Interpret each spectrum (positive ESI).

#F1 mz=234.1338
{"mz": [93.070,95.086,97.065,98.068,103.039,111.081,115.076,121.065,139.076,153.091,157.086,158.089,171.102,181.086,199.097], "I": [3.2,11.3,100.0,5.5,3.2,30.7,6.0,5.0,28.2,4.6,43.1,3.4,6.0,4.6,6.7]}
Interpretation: Ion formula C10H20NO5+; adduct and structure open. Likely class: Lactones. tR 124 s.
Peaks:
199.097 C10H15O4+ loss of H2O + NH3
181.086 C10H13O3+ loss of 2 H2O + NH3
171.102 C9H15O3+ loss of CH5NO2
157.086 C8H13O3+ loss of C2H7NO2
153.091 C9H13O2+ loss of CH7NO3
139.076 C8H11O2+ loss of C2H9NO3
121.065 C8H9O+
115.076 C6H11O2+
111.081 C7H11O+
97.065 C6H9O+
95.086 C7H11+

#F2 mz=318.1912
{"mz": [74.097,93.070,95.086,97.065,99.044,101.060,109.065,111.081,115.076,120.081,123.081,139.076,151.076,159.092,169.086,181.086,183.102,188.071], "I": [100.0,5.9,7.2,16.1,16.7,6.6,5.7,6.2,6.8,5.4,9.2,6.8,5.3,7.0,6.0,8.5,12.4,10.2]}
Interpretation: Ion formula C15H28NO6+; adduct and structure open. tR 124 s.
Peaks:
183.102 C10H15O3+
169.086 C9H13O3+
151.076 C9H11O2+
139.076 C8H11O2+
115.076 C6H11O2+
111.081 C7H11O+
109.065 C7H9O+
101.060 C5H9O2+
99.044 C5H7O2+
97.065 C6H9O+
95.086 C7H11+
93.070 C7H9+

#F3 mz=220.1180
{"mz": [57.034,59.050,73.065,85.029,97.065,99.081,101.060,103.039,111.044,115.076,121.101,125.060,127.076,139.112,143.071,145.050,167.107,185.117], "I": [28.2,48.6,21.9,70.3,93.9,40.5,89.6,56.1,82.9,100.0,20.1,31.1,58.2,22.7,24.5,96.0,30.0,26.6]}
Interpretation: Ion C9H18NO5+, likely [M+NH4]+ of C9H14O5; structure open. tR 127 s.
Peaks:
145.050 C6H9O4+ loss of C3H9NO
143.071 C7H11O3+ loss of C2H7NO2
127.076 C7H11O2+ loss of C2H7NO3
125.060 C7H9O2+ loss of C2H9NO3
115.076 C6H11O2+
111.044 C6H7O2+
103.039 C4H7O3+
101.060 C5H9O2+
99.081 C6H11O+
97.065 C6H9O+
85.029 C4H5O2+
73.065 C4H9O+
59.050 C3H7O+
57.034 C3H5O+

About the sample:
Organism: Mus musculus
Acquired on: Q Exactive
Study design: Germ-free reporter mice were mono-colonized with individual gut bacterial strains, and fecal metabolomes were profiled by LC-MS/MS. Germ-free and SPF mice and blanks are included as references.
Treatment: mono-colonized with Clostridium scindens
Material: feces
Project: Mono-Colonized GF Reporter Mice
